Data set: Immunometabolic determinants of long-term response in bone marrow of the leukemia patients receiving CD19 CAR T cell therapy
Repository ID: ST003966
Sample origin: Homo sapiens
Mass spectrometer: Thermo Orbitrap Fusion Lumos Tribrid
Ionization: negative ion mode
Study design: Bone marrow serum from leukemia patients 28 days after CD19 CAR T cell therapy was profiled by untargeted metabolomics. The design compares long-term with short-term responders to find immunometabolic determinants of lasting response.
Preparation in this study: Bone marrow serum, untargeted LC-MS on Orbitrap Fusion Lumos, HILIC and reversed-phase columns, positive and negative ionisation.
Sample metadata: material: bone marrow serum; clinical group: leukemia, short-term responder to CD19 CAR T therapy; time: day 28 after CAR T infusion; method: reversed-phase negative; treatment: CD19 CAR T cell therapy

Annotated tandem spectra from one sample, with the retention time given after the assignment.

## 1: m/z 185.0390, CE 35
small peaks: 99.925 | mid-size peaks: 116.928; 185.038 [C7H9N2O2S- precursor] | big peaks: 41.998 [CNO-]; 84.003; 170.015 [C6H6N2O2S-•]
Call: Likely formula C7H10N2O2S ([M-H]-, ion C7H9N2O2S-). Estimated probability 0.92. Eluted at 6.5 min.

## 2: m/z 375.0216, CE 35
small peaks: 80.965 | mid-size peaks: 79.957 | big peaks: 107.050 [C7H7O-]; 187.006 [C7H7O4S-]
Call: Ion formula C14H15O8S2-; adduct and structure open. Class: Organic sulfuric acids and derivatives. Estimated probability 0.99. Eluted at 7.4 min.

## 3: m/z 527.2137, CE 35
mid-size peaks: 95.013 [C5H3O2-] | big peaks: 71.013 [C3H3O2-]; 85.029 [C4H5O2-]; 99.008 [C4H3O3-]; 113.024 [C5H5O3-]; 175.024 [C6H7O6-]; 260.141 [C16H20O3-•]; 275.164 [C17H23O3-]; 319.154 [C18H23O5-]; 351.180 [C19H27O6-]
Call: Likely formula C25H36O12 ([M-H]-, ion C25H35O12-). Estimated probability 0.99. Eluted at 7.8 min.

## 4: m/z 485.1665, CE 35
big peaks: 59.013 [C2H3O2-]; 71.013 [C3H3O2-]; 85.029 [C4H5O2-]; 95.013 [C5H3O2-]; 99.008 [C4H3O3-]; 113.024 [C5H5O3-]; 175.024 [C6H7O6-]; 233.117 [C14H17O3-]; 235.097 [C13H15O4-]; 250.120 [C14H18O4-•]
Call: Likely formula C22H30O12 ([M-H]-, ion C22H29O12-). Estimated probability 0.99. Eluted at 7.2 min.

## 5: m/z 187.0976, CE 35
small peaks: 57.034 [C3H5O-]; 80.965; 187.097 [C9H15O4- precursor] | mid-size peaks: 97.065 [C6H9O-] | big peaks: 79.957; 107.050 [C7H7O-]; 125.097 [C8H13O-]
Call: Likely formula C9H16O4 ([M-H]-, ion C9H15O4-). Estimated probability 0.95. Eluted at 7.3 min.
Structure candidates for C9H16O4 [M-H]-, most likely first: 3,4-dimethylheptanedioic acid, CC(CCC(=O)O)C(C)CC(=O)O 0.09; Azelaic acid, O=C(O)CCCCCCCC(=O)O 0.05; something else 0.86

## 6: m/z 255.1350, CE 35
mid-size peaks: 79.957; 84.045 [C4H6NO-]; 101.072 [C4H9N2O-]; 104.995; 109.040 [C5H5N2O-]; 128.035 [C5H6NO3-]; 175.039; 219.844 | big peaks: 127.051 [C5H7N2O2-]; 145.061 [C5H9N2O3-]
Call: Likely formula C12H20N2O4 ([M-H]-, ion C12H19N2O4-). Estimated probability 0.95. Eluted at 7.0 min.
Structure candidates for C12H20N2O4 [M-H]-, most likely first: 5-amino-2-(hept-3-enoylamino)-5-oxopentanoic acid, CCCC=CCC(=O)NC(CCC(N)=O)C(=O)O (in silico) 0.14; N(2)-[(2E)-3-methylhex-2-enoyl]-glutamine, CCCC(C)=CC(=O)NC(CCC(N)=O)C(=O)O 0.11; something else 0.75

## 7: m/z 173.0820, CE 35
mid-size peaks: 98.936; 100.952; 109.065 [C7H9O-]; 128.947; 173.081 [C8H13O4- precursor] | big peaks: 57.034 [C3H5O-]; 83.050 [C5H7O-]; 84.957; 111.081 [C7H11O-]; 116.947
Call: Likely formula C8H14O4 ([M-H]-, ion C8H13O4-). Estimated probability 0.98. Eluted at 6.8 min.
Structure candidates for C8H14O4 [M-H]-, most likely first: Suberic acid, O=C(O)CCCCCCC(=O)O 0.30; 2-Ethyladipic acid, CCC(CCCC(=O)O)C(=O)O 0.04; something else 0.66

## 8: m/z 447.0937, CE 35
mid-size peaks: 59.013 [C2H3O2-]; 71.013 [C3H3O2-]; 95.013 [C5H3O2-]; 99.008 [C4H3O3-]; 174.955; 175.024 [C6H7O6-] | big peaks: 85.029 [C4H5O2-]; 113.024 [C5H5O3-]; 165.018 [C8H5O4-]; 271.060 [C15H11O5-]
Call: Ion formula C21H19O11-; adduct and structure open. Class: Flavonoids. Estimated probability 1.00. Eluted at 7.0 min.

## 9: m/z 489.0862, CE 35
mid-size peaks: 59.013 [C2H3O2-]; 71.013 [C3H3O2-]; 95.013 [C5H3O2-]; 313.053 [C17H13O4S-] | big peaks: 85.029 [C4H5O2-]; 87.008 [C3H3O3-]; 113.024 [C5H5O3-]; 158.037 [C10H6O2-•]; 159.044 [C10H7O2-]; 335.076 [C16H15O8-]
Call: Formula only (level 4): C23H22O10S, [M-H]-. Eluted at 7.8 min.

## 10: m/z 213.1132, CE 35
mid-size peaks: 57.034 [C3H5O-]; 78.998; 83.050 [C5H7O-]; 97.065 [C6H9O-]; 133.102 [C10H13-]; 144.990; 169.123 [C10H17O2-]; 213.112 [C11H17O4- precursor] | big peaks: 116.995; 151.112 [C10H15O-]
Call: Likely formula C11H18O4 ([M-H]-, ion C11H17O4-). Estimated probability 0.96. Eluted at 7.8 min.

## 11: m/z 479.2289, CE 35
mid-size peaks: 59.014 [C2H3O2-]; 71.014 [C3H3O2-]; 87.008 [C3H3O3-]; 95.013 [C5H3O2-]; 303.197 | big peaks: 75.008 [C2H3O3-]; 85.029 [C4H5O2-]; 113.024 [C5H5O3-]; 255.232; 479.227 [C25H35O9- precursor]
Call: Likely formula C25H36O9 ([M-H]-, ion C25H35O9-). Class: Steroids and steroid derivatives. Estimated probability 0.95. Eluted at 7.9 min.
Structure candidates for C25H36O9 [M-H]-, most likely first: 11-Oxo-androsterone glucuronide, CC12CC(=O)C3C(CCC4CC(OC5OC(C(=O)O)C(O)C(O)C5O)CCC43C)C1CCC2=O 0.10; something else 0.90

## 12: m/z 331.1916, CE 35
mid-size peaks: 97.065 [C6H9O-]; 107.050 [C7H7O-]; 143.011; 163.017; 187.001; 331.190 [C20H27O4- precursor] | big peaks: 125.060 [C7H9O2-]; 189.091 [C12H13O2-]; 282.125; 297.148 [C19H21O3-]
Call: Likely formula C20H28O4 ([M-H]-, ion C20H27O4-). Class: Steroids and steroid derivatives. Estimated probability 0.98. Eluted at 7.8 min.

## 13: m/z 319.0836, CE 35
mid-size peaks: 71.013 [C3H3O2-]; 75.008 [C2H3O3-]; 87.008 [C3H3O3-]; 95.013 [C5H3O2-]; 99.008 [C4H3O3-]; 107.050 [C7H7O-] | big peaks: 59.013 [C2H3O2-]; 85.029 [C4H5O2-]; 113.024 [C5H5O3-]; 143.050 [C10H7O-]
Call: Likely formula C16H16O7 ([M-H]-, ion C16H15O7-). Class: Organooxygen compounds. Estimated probability 0.95. Eluted at 7.4 min.
Structure candidates for C16H16O7 [M-H]-, most likely first: 1-Naphthyl glucuronide, O=C(O)C1OC(Oc2cccc3ccccc23)C(O)C(O)C1O 0.22; 2-naphthol glucuronide, O=C(O)C1OC(Oc2ccc3ccccc3c2)C(O)C(O)C1O 0.22; something else 0.56

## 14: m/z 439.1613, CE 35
mid-size peaks: 145.930 | big peaks: 59.013 [C2H3O2-]; 71.013 [C3H3O2-]; 85.029 [C4H5O2-]; 95.013 [C5H3O2-]; 99.008 [C4H3O3-]; 113.024 [C5H5O3-]; 175.024 [C6H7O6-]; 219.138 [C14H19O2-]; 263.128 [C15H19O4-]
Call: Ion formula C21H27O10-; adduct and structure open. Estimated probability 1.00. Eluted at 6.9 min.

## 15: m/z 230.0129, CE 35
mid-size peaks: 107.037; 230.012 [C8H8NO5S- precursor] | big peaks: 79.957; 108.045 [C6H6NO-]; 150.055 [C8H8NO2-]
Call: Likely formula C8H9NO5S ([M-H]-, ion C8H8NO5S-). Estimated probability 0.97. Eluted at 7.0 min.
Structure candidates for C8H9NO5S [M-H]-, most likely first: Paracetamol sulfate, CC(=O)Nc1ccc(OS(=O)(=O)O)cc1 0.16; something else 0.84

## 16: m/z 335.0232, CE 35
small peaks: 121.029; 335.023 [C15H11O7S- precursor] | mid-size peaks: 91.018; 135.008 | big peaks: 149.024 [C8H5O3-]; 255.066 [C15H11O4-]
Call: Likely formula C15H12O7S ([M-H]-, ion C15H11O7S-). Estimated probability 0.99. Eluted at 7.7 min.
Structure candidates for C15H12O7S [M-H]-, most likely first: O=C1c2ccc(O)cc2OCC1c1ccc(OS(=O)(=O)O)cc1 (in silico) 0.12; O=C1c2ccc(OS(=O)(=O)O)cc2OCC1c1ccc(O)cc1 (in silico) 0.04; something else 0.84

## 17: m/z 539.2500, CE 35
mid-size peaks: 72.993 [C2HO3-]; 87.008 [C3H3O3-]; 99.008 [C4H3O3-]; 247.169 [C16H23O2-] | big peaks: 71.013 [C3H3O2-]; 75.008 [C2H3O3-]; 85.029 [C4H5O2-]; 113.024 [C5H5O3-]; 333.206 [C20H29O4-]; 539.249 [C27H39O11- precursor]
Call: Likely formula C27H40O11 ([M-H]-, ion C27H39O11-). Class: Steroids and steroid derivatives. Estimated probability 0.95. Eluted at 7.7 min.
Structure candidates for C27H40O11 [M-H]-, most likely first: Tetrahydroaldosterone-3-glucuronide, CC12CCC(OC3OC(C(=O)O)C(O)C(O)C3O)CC1CCC1C2C2CC3(C(O)O2)C(C(=O)CO)CCC13 0.06; CC12CCC(OC3OC(C(=O)O)C(O)C(O)C3O)CC1CCC1C2C(=O)CC2(C)C1CCC2(O)C(=O)CO 0.05; CC12CCC(O)CC1CCC1C2C(=O)CC2(C)C1CCC2(O)C(=O)COC1OC(C(=O)O)C(O)C(O)C1O 0.04; something else 0.85

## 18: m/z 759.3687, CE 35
mid-size peaks: 98.024 [C4H4NO2-]; 118.066 [C8H8N-]; 164.071 [C9H10NO2-]; 261.087 [C13H13N2O4-]; 462.235; 479.262 [C26H39O8-] | big peaks: 96.009 [C4H2NO2-]; 113.035 [C4H5N2O2-]; 170.093 [C7H12N3O2-]; 759.367 [C35H51N8O11- precursor]
Call: Likely formula C35H52N8O11 ([M-H]-, ion C35H51N8O11-). Estimated probability 0.93. Eluted at 6.9 min.

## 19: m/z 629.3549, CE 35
small peaks: 82.879; 87.009 [C3H3O3-]; 116.869; 123.913; 141.033 | mid-size peaks: 71.013 [C3H3O2-] | big peaks: 75.008 [C2H3O3-]; 85.029 [C4H5O2-]; 113.024 [C5H5O3-]; 629.353 [C32H53O12- precursor]
Call: The ion is best explained as C32H53O12-. Eluted at 7.8 min.

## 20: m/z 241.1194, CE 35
small peaks: 58.029; 74.024 [C2H4NO2-] | mid-size peaks: 84.045 [C4H6NO-]; 101.071 [C4H9N2O-]; 109.040 [C5H5N2O-]; 128.035 [C5H6NO3-] | big peaks: 127.051 [C5H7N2O2-]; 145.061 [C5H9N2O3-]
Call: Likely formula C11H18N2O4 ([M-H]-, ion C11H17N2O4-). Estimated probability 0.97. Eluted at 6.5 min.
Structure candidates for C11H18N2O4 [M-H]-, most likely first: CCC=CCC(=O)NC(CCC(N)=O)C(=O)O (in silico) 0.12; something else 0.88

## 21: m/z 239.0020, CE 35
mid-size peaks: 96.960 [HO4S-]; 239.001 [C10H7O5S- precursor] | big peaks: 79.957; 80.965 [HO3S-]; 158.037 [C10H6O2-•]; 159.044 [C10H7O2-]
Call: Ion formula C10H7O5S-; adduct and structure open. Class: Naphthalenes. Estimated probability 1.00. Eluted at 7.1 min.

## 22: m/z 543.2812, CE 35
small peaks: 87.008 [C3H3O3-]; 112.985; 337.238 [C20H33O4-] | mid-size peaks: 71.013 [C3H3O2-]; 99.008 [C4H3O3-]; 174.956 | big peaks: 75.008 [C2H3O3-]; 85.029 [C4H5O2-]; 113.024 [C5H5O3-]; 543.279 [C27H43O11- precursor]
Call: Tentative composition C27H43O11-. Estimated probability 0.78. Eluted at 7.2 min.

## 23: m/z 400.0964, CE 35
mid-size peaks: 59.013 [C2H3O2-]; 71.013 [C3H3O2-]; 87.008 [C3H3O3-]; 110.035 [C4H4N3O-]; 204.057 [C10H7FN3O-]; 400.095 [C16H16F2N3O7- precursor] | big peaks: 68.025; 75.008 [C2H3O3-]; 85.029 [C4H5O2-]; 113.024 [C5H5O3-]
Call: Likely formula C16H17F2N3O7 ([M-H]-, ion C16H16F2N3O7-). Estimated probability 0.91. Eluted at 6.6 min.
Structure candidates for C16H17F2N3O7 [M-H]-, most likely first: O=C(O)C1OC(OC(Cn2cncn2)c2ccc(F)cc2F)C(O)C(O)C1O (in silico) 0.22; something else 0.78

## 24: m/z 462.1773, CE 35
mid-size peaks: 75.008 [C2H3O3-]; 175.024 [C6H7O6-] | big peaks: 59.013 [C2H3O2-]; 71.013 [C3H3O2-]; 85.029 [C4H5O2-]; 95.013 [C5H3O2-]; 99.008 [C4H3O3-]; 113.024 [C5H5O3-]; 271.121 [C16H17NO3-•]; 286.144 [C17H20NO3-]
Call: Likely formula C23H29NO9 ([M-H]-, ion C23H28NO9-). Estimated probability 0.94. Eluted at 7.6 min.

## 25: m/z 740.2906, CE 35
mid-size peaks: 238.082 [C10H12N3O4-]; 256.093 [C10H14N3O5-] | big peaks: 127.051 [C5H7N2O2-]; 128.035 [C5H6NO3-]; 164.071 [C9H10NO2-]; 166.062 [C7H8N3O2-]; 184.072 [C7H10N3O3-]; 185.056 [C7H9N2O4-]; 479.192; 740.289 [C34H42N7O12- precursor]
Call: Likely formula C34H43N7O12 ([M-H]-, ion C34H42N7O12-). Estimated probability 0.90. Eluted at 6.8 min.
Structure candidates for C34H43N7O12 [M-H]-, most likely first: NC(=O)CC(N)C(=O)NC(CCC(=O)O)C(=O)NC(CCC(=O)O)C(=O)NCC(=O)NC(Cc1ccccc1)C(=O)NC(Cc1ccccc1)C(=O)O 0.43; something else 0.57

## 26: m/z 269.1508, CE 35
mid-size peaks: 109.040 [C5H5N2O-]; 207.150 [C12H19N2O-]; 269.149 [C13H21N2O4- precursor] | big peaks: 101.071 [C4H9N2O-]; 116.995; 127.051 [C5H7N2O2-]; 128.035 [C5H6NO3-]; 140.107 [C8H14NO-]; 145.061 [C5H9N2O3-]; 164.996
Call: Ion formula C13H21N2O4-; adduct and structure open. Class: Carboxylic acids and derivatives. Estimated probability 1.00. Eluted at 7.4 min.

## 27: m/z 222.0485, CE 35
mid-size peaks: 120.025 [C7H3FN-]; 222.048 [C10H6F2N3O- precursor] | big peaks: 65.014 [C3HN2-]; 65.998 [C3NO-]; 68.025; 93.014; 108.020 [C4H2N3O-]; 113.020 [C6H3F2-]; 119.030 [C8H4F-]; 202.041 [C10H5FN3O-]
Call: Ion formula C10H6F2N3O-; adduct and structure open. Estimated probability 1.00. Eluted at 7.7 min.

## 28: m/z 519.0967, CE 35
mid-size peaks: 71.013 [C3H3O2-]; 173.024 | big peaks: 85.029 [C4H5O2-]; 95.013 [C5H3O2-]; 99.008 [C4H3O3-]; 113.024 [C5H5O3-]; 174.031 [C10H6O3-•]; 175.024 [C6H7O6-]; 189.055 [C11H9O3-]; 365.086 [C17H17O9-]
Call: Formula only (level 4): C24H24O11S, [M-H]-. Eluted at 7.8 min.

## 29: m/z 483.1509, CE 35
mid-size peaks: 59.013 [C2H3O2-]; 71.013 [C3H3O2-]; 72.993 [C2HO3-]; 95.013 [C5H3O2-]; 113.097 [C7H13O-]; 133.014 [C4H5O5-] | big peaks: 85.029 [C4H5O2-]; 113.024 [C5H5O3-]; 159.102 [C8H15O3-]; 175.024 [C6H7O6-]
Call: Likely formula C22H28O12 ([M-H]-, ion C22H27O12-). Class: Organooxygen compounds. Estimated probability 0.99. Eluted at 7.8 min.

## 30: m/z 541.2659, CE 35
mid-size peaks: 71.013 [C3H3O2-]; 99.008 [C4H3O3-]; 125.060 [C7H9O2-]; 187.006; 256.235; 301.180 [C19H25O3-] | big peaks: 75.008 [C2H3O3-]; 85.029 [C4H5O2-]; 113.024 [C5H5O3-]; 541.265 [C27H41O11- precursor]
Call: Likely formula C27H42O11 ([M-H]-, ion C27H41O11-). Class: Steroids and steroid derivatives. Estimated probability 0.85. Eluted at 7.4 min.
Structure candidates for C27H42O11 [M-H]-, most likely first: Cortolone-3-glucuronide, CC12CC(OC3OC(C(=O)O)C(O)C(O)C3O)CCC1CCC1C2C(=O)CC2(C)C1CCC2(O)C(O)CO 0.24; CC12CCC(O)CC1CCC1C2C(O)CC2(C)C1CCC2(O)C(=O)COC1OC(C(=O)O)C(O)C(O)C1O 0.13; CC12CCC(OC3OC(C(=O)O)C(O)C(O)C3O)CC1CCC1C2C(O)CC2(C)C1CCC2(O)C(=O)CO 0.13; something else 0.50

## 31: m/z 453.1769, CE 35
big peaks: 59.013 [C2H3O2-]; 71.013 [C3H3O2-]; 75.008 [C2H3O3-]; 85.029 [C4H5O2-]; 95.013 [C5H3O2-]; 99.008 [C4H3O3-]; 113.024 [C5H5O3-]; 232.146 [C15H20O2-•]; 233.154 [C15H21O2-]; 453.175 [C22H29O10- precursor]
Call: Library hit: alpha-CEHC glucuronide; C22H30O10; [M-H]-; Cc1c(C)c2c(c(C)c1OC1OC(C(=O)O)C(O)C(O)C1O)CCC(C)(CCC(=O)O)O2. Regioisomers cannot be ruled out by MS2. Eluted at 7.5 min.

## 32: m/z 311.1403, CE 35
mid-size peaks: 72.009 [C2H2NO2-]; 118.066 [C8H8N-] | big peaks: 71.025 [C2H3N2O-]; 91.055 [C7H7-]; 146.060 [C9H8NO-]; 147.044 [C9H7O2-]; 163.087 [C9H11N2O-]; 164.071 [C9H10NO2-]; 175.087 [C10H11N2O-]; 311.139 [C18H19N2O3- precursor]
Call: Ion formula C18H19N2O3-; adduct and structure open. Class: Carboxylic acids and derivatives. Estimated probability 1.00. Eluted at 6.7 min.

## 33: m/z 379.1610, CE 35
big peaks: 59.013 [C2H3O2-]; 71.013 [C3H3O2-]; 75.008 [C2H3O3-]; 85.029 [C4H5O2-]; 87.008 [C3H3O3-]; 113.024 [C5H5O3-]; 146.961; 174.955; 185.118 [C10H17O3-]; 379.160 [C16H27O10- precursor]
Call: Likely formula C16H28O10 ([M-H]-, ion C16H27O10-). Estimated probability 0.93. Eluted at 6.9 min.
